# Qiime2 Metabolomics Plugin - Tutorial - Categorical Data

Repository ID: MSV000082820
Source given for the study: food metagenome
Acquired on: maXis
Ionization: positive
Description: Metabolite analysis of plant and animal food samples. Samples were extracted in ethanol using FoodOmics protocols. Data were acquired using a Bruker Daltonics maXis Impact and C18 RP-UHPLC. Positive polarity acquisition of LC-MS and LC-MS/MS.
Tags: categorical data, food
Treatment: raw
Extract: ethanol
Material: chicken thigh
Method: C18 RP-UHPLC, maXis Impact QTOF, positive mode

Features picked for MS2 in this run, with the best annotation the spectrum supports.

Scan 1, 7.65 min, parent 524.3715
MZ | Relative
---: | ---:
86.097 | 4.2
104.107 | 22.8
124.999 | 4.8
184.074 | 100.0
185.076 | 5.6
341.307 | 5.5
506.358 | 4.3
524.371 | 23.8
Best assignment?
lysophosphatidylcholine; LPC 18:0; C26H54NO7P; [M+H]+.
Assigned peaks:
- 86.097: C5H12N+
- 104.107: C5H14NO+
- 124.999: C2H6O4P+
- 184.074: C5H15NO4P+
- 524.371: precursor

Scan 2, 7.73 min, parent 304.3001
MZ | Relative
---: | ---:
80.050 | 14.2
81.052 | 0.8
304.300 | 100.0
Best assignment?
[M]+ of C21H38N: Cetylpyridinium, CCCCCCCCCCCCCCCC[n+]1ccccc1, or an isomer much like it. Class: Pyridines and derivatives. Estimated probability 0.91.
Chance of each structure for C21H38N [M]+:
- Cetylpyridinium, CCCCCCCCCCCCCCCC[n+]1ccccc1 91%
- none of these 9%
Assigned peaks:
- 80.050: C5H6N+
- 304.300: precursor

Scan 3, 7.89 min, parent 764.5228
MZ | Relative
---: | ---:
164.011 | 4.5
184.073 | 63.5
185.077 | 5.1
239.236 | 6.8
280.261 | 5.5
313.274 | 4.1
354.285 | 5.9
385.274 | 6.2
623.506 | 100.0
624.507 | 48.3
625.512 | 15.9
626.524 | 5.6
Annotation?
The ion is C43H75NO8P+. Class: Glycerophospholipids. Estimated probability 0.99.
Assigned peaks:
- 164.011: C4H7NO4P+
- 184.073: C5H15NO4P+
- 239.236: C16H31O+
- 313.274: C19H37O3+
- 385.274: C25H37O3+
- 623.506: C37H70NO4P+•

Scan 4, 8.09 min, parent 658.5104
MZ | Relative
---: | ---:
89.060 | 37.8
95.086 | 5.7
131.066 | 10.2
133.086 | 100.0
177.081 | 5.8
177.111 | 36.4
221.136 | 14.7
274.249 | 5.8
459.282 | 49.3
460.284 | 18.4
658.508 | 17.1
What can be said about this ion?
Likely formula C33H68O11 ([M+NH4]+, ion C33H72NO11+). Class: Organooxygen compounds. Estimated probability 0.91.
Chance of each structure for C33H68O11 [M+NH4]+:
- CCCCCCCCCCCC(C)OCCOCCOCCOCCOCCOCCOCCOCCOCCOCCO 13%
- C13-Alcohol-10-ethoxylate, CCCCCCCCCCCCCOCCOCCOCCOCCOCCOCCOCCOCCOCCOCCO 11%
- none of these 76%
Assigned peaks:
- 89.060: C4H9O2+
- 95.086: C7H11+
- 133.086: C6H13O3+
- 658.508: precursor

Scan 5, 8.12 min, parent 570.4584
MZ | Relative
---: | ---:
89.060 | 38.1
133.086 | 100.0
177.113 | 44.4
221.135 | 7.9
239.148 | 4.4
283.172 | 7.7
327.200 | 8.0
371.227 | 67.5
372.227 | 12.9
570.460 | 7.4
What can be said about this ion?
Likely formula C29H60O9 ([M+NH4]+, ion C29H64NO9+). Class: Organooxygen compounds. Estimated probability 0.94.
Chance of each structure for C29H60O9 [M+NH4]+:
- CCCCCCCCCCCC(C)OCCOCCOCCOCCOCCOCCOCCOCCO 26%
- CCCCCCCCCCCCCOCCOCCOCCOCCOCCOCCOCCOCCO 14%
- CCCCCCCCCCC(CC)OCCOCCOCCOCCOCCOCCOCCOCCO (in silico) 4%
- CCCCCCC(CCCCCC)OCCOCCOCCOCCOCCOCCOCCOCCO (in silico) 3%
- none of these 53%
Assigned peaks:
- 89.060: C4H9O2+
- 133.086: C6H13O3+
- 239.148: C10H23O6+
- 327.200: C14H31O8+
- 371.227: C16H35O9+
- 570.460: precursor

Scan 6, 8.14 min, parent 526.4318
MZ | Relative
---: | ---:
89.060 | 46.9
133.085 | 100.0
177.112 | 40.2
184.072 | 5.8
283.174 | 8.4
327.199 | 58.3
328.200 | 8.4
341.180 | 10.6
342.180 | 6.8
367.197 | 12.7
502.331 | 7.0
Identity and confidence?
Likely formula C27H56O8 ([M+NH4]+, ion C27H60NO8+). Class: Organooxygen compounds. Estimated probability 0.96.
Chance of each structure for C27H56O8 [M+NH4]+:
- CCCCCCCCCCCCCOCCOCCOCCOCCOCCOCCOCCO 19%
- CCCCCCCCCCCC(C)OCCOCCOCCOCCOCCOCCOCCO (in silico) 10%
- none of these 71%

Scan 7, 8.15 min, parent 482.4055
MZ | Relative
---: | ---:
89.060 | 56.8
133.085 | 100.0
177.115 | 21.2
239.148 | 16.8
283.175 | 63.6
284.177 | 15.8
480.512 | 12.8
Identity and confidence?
The ion is C25H56NO7+. Class: Organooxygen compounds. Estimated probability 0.98.
Assigned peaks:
- 239.148: C10H23O6+
- 283.175: C12H27O7+

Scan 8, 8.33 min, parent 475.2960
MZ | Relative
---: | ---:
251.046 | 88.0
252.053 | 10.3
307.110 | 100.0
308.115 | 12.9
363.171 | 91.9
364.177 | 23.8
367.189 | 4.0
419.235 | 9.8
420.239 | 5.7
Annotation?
Likely formula C28H43O4P ([M+H]+, ion C28H44O4P+). Class: Organic phosphoric acids and derivatives. Estimated probability 0.90.
Chance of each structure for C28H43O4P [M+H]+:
- bis(2,4-ditert-butylphenyl) hydrogen phosphate, CC(C)(C)c1ccc(OP(=O)(O)Oc2ccc(C(C)(C)C)cc2C(C)(C)C)c(C(C)(C)C)c1 30%
- bis(2,6-ditert-butylphenyl) hydrogen phosphate, CC(C)(C)c1cccc(C(C)(C)C)c1OP(=O)(O)Oc1c(C(C)(C)C)cccc1C(C)(C)C 7%
- CC(C)(C)CC(C)(C)c1ccc(OP(=O)(O)Oc2ccc(C(C)(C)CC(C)(C)C)cc2)cc1 4%
- bis(3,5-ditert-butylphenyl) hydrogen phosphate, CC(C)(C)c1cc(OP(=O)(O)Oc2cc(C(C)(C)C)cc(C(C)(C)C)c2)cc(C(C)(C)C)c1 3%
- none of these 56%
Assigned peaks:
- 307.110: C16H20O4P+
- 363.171: C20H28O4P+
- 419.235: C24H36O4P+ loss of C4H8

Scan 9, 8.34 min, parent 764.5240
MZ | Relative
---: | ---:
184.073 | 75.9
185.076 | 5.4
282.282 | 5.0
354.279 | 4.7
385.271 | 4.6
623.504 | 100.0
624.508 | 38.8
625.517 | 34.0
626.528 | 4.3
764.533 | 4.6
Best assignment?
The ion is C43H75NO8P+. Class: Glycerophospholipids. Estimated probability 0.99.
Assigned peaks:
- 184.073: C5H15NO4P+
- 354.279: C24H36NO+
- 385.271: C18H42O6P+
- 623.504: C41H67O4+
- 625.517: C41H69O4+

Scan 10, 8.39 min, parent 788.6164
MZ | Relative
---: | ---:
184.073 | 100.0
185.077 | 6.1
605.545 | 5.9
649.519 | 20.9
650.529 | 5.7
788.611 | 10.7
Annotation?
phosphatidylcholine; PC 36:1; C44H86NO8P; [M+H]+.
Assigned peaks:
- 184.073: C5H15NO4P+
- 788.611: precursor

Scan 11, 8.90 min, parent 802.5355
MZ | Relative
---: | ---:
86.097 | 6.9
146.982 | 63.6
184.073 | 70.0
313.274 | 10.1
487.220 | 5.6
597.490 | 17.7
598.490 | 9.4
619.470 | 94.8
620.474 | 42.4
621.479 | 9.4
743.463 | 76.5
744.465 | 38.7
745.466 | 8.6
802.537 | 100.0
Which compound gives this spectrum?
Lipid PC 36:5 (C44H78NO8P, [M+Na]+); chains and positions are not fixed. Estimated probability 0.96.
Assigned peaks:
- 86.097: C5H12N+
- 146.982: C2H5NaO4P+
- 313.274: C19H37O3+
- 743.463: C41H69NaO8P+ loss of C3H9N
- 802.537: precursor

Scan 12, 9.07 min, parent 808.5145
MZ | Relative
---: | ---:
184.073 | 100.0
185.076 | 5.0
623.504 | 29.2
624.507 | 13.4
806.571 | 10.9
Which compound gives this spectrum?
Likely formula C44H74NO10P ([M+H]+, ion C44H75NO10P+). Class: Glycerophospholipids. Estimated probability 0.98.
Assigned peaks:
- 184.073: C5H15NO4P+
- 623.504: C41H67O4+

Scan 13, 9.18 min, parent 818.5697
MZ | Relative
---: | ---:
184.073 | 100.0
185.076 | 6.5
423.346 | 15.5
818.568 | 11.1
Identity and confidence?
The ion is C47H81NO8P+. Class: Glycerophospholipids. Estimated probability 0.94.
Assigned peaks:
- 184.073: C5H15NO4P+
- 423.346: C26H47O4+
- 818.568: precursor

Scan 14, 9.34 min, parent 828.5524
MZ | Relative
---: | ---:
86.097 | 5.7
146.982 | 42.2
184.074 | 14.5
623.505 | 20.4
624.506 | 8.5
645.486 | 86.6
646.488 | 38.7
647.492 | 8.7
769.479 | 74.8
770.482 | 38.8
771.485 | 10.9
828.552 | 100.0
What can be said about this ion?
The ion is C46H80NNaO8P+. Class: Glycerophospholipids. Estimated probability 0.98.
Assigned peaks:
- 86.097: C5H12N+
- 146.982: C2H5NaO4P+
- 623.505: C41H67O4+
- 769.479: C43H71NaO8P+ loss of C3H9N
- 828.552: precursor

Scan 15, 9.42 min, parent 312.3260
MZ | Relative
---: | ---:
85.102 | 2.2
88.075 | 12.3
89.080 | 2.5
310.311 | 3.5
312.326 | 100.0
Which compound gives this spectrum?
The ion is C20H42NO+. Estimated probability 1.00.
Assigned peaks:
- 85.102: C6H13+
- 88.075: C4H10NO+
- 312.326: precursor

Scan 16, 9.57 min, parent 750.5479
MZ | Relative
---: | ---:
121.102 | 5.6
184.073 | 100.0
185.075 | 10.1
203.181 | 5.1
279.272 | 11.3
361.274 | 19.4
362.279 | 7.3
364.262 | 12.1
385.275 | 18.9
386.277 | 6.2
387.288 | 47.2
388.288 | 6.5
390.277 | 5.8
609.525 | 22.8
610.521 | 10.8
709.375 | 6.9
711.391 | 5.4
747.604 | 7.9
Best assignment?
The ion is C43H77NO7P+. Class: Glycerophospholipids. Estimated probability 0.99.
Assigned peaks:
- 184.073: C5H15NO4P+
- 361.274: C23H37O3+
- 364.262: C18H39NO4P+
- 385.275: C28H35N+•
- 387.288: C25H39O3+
- 390.277: C20H41NO4P+
- 609.525: C41H69O3+
- 610.521: C40H68NO3+

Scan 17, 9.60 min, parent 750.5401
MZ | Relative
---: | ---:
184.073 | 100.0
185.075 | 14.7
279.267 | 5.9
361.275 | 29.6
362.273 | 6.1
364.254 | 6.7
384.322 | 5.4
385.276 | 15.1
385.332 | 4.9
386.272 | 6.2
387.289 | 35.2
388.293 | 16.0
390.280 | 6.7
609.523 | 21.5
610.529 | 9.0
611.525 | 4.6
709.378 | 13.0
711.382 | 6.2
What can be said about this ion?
The ion is C43H77NO7P+. Class: Glycerophospholipids. Estimated probability 0.99.
Assigned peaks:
- 184.073: C5H15NO4P+
- 279.267: C19H35O+
- 361.275: C26H35N+•
- 385.276: C28H35N+•
- 385.332: C23H45O4+
- 387.289: C25H39O3+
- 390.280: C27H36NO+
- 609.523: C41H69O3+

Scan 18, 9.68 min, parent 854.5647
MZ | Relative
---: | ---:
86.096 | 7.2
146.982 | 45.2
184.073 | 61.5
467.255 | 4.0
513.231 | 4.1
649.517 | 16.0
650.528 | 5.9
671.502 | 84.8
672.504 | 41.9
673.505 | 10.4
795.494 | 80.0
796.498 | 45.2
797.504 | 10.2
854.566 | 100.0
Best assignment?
Likely formula C48H82NO8P ([M+Na]+, ion C48H82NNaO8P+). Class: Glycerophospholipids. Estimated probability 0.97.
Assigned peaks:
- 86.096: C5H12N+
- 146.982: C2H5NaO4P+
- 795.494: C45H73NaO8P+ loss of C3H9N
- 854.566: precursor

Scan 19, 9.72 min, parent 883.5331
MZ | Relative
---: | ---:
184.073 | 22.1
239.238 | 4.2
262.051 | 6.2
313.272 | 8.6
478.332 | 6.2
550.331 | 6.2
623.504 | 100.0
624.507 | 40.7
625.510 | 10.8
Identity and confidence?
Likely formula C47H79O13P ([M+H]+, ion C47H80O13P+). Class: Glycerophospholipids. Estimated probability 0.91.
Assigned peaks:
- 184.073: C9H12O4+•
- 239.238: C16H31O+
- 623.504: C41H67O4+

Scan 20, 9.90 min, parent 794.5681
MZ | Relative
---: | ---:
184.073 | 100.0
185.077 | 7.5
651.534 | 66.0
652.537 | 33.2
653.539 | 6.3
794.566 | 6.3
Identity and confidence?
The ion is C45H81NO8P+. Class: Glycerophospholipids. Estimated probability 0.99.
Assigned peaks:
- 184.073: C5H15NO4P+
- 794.566: precursor

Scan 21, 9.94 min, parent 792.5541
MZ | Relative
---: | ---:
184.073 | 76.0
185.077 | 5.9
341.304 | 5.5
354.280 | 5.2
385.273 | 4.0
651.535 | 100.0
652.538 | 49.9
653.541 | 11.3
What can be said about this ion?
The ion is C45H79NO8P+. Class: Glycerophospholipids. Estimated probability 1.00.
Assigned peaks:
- 184.073: C5H15NO4P+
- 341.304: C21H41O3+
- 354.280: C24H36NO+
- 385.273: C25H37O3+
- 651.535: C43H71O4+

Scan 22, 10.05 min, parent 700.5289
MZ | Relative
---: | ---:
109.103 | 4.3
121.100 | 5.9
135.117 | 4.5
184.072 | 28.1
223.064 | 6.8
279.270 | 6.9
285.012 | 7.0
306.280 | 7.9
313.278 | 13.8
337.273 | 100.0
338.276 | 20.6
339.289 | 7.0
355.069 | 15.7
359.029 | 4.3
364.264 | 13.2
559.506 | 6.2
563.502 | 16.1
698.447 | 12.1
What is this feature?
The ion is C39H75NO7P+. Class: Glycerophospholipids. Estimated probability 0.99.
Assigned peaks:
- 121.100: C9H13+
- 135.117: C10H15+
- 184.072: C9H12O4+•
- 306.280: C20H36NO+
- 337.273: C21H37O3+
- 339.289: C21H39O3+
- 364.264: C25H34NO+
- 563.502: C36H67O4+

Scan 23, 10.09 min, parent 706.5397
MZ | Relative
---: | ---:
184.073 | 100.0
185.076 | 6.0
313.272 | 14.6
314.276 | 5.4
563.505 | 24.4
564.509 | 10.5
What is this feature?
PC 30:0, C38H76NO8P, [M+H]+; phosphatidylcholine by its class-specific fragments.
Assigned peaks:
- 184.073: C5H15NO4P+
- 563.505: C36H67O4+

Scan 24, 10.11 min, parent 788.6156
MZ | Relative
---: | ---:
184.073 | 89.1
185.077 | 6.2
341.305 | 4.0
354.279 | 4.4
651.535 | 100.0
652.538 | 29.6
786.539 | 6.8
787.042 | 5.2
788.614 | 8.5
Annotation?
PC 36:1, C44H86NO8P, [M+H]+; phosphatidylcholine by its class-specific fragments.
Assigned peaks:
- 184.073: C5H15NO4P+
- 341.305: C21H41O3+
- 354.279: C24H36NO+
- 651.535: C43H71O4+
- 788.614: precursor

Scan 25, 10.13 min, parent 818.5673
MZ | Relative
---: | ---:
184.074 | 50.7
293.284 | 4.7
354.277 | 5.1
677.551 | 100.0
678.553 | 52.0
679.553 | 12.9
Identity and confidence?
The ion is C47H81NO8P+. Class: Glycerophospholipids. Estimated probability 0.98.
Assigned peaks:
- 184.074: C5H15NO4P+
- 293.284: C20H37O+
- 354.277: C17H41NO4P+
- 677.551: C45H73O4+

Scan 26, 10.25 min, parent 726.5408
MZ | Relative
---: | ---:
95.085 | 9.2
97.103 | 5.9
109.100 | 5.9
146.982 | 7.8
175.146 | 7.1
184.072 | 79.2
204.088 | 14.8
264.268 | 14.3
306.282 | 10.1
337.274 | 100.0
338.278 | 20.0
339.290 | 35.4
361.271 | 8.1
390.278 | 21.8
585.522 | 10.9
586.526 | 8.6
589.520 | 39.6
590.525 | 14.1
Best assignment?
The ion is C41H77NO7P+. Class: Glycerophospholipids. Estimated probability 0.99.
Assigned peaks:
- 95.085: C7H11+
- 109.100: C8H13+
- 184.072: C5H15NO4P+
- 264.268: C18H34N+
- 337.274: C21H37O3+
- 339.290: C21H39O3+
- 390.278: C27H36NO+
- 589.520: C38H69O4+

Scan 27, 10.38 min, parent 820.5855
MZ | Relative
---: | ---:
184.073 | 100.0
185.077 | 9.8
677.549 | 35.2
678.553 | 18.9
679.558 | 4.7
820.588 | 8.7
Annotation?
The ion is C47H83NO8P+. Class: Glycerophospholipids. Estimated probability 0.99.
Assigned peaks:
- 184.073: C5H15NO4P+
- 820.588: precursor

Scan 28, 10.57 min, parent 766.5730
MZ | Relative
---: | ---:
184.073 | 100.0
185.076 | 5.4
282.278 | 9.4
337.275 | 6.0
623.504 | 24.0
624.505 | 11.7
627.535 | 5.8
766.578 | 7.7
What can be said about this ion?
[M+H]+ of PC O-36:5, C44H80NO7P (rule-based lipid annotation).
Assigned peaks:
- 184.073: C5H15NO4P+
- 282.278: C18H36NO+
- 623.504: C41H67O4+
- 627.535: C41H71O4+
- 766.578: precursor

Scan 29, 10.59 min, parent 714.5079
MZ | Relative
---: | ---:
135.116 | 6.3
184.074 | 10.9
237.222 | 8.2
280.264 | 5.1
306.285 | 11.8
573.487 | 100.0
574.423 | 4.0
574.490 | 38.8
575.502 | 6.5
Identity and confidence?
The ion is C39H73NO8P+. Class: Glycerophospholipids. Estimated probability 1.00.
Assigned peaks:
- 135.116: C10H15+
- 184.074: C5H15NO4P+
- 237.222: C16H29O+
- 280.264: C18H34NO+
- 573.487: C37H65O4+
- 574.423: C31H61NO6P+
- 575.502: C37H67O4+
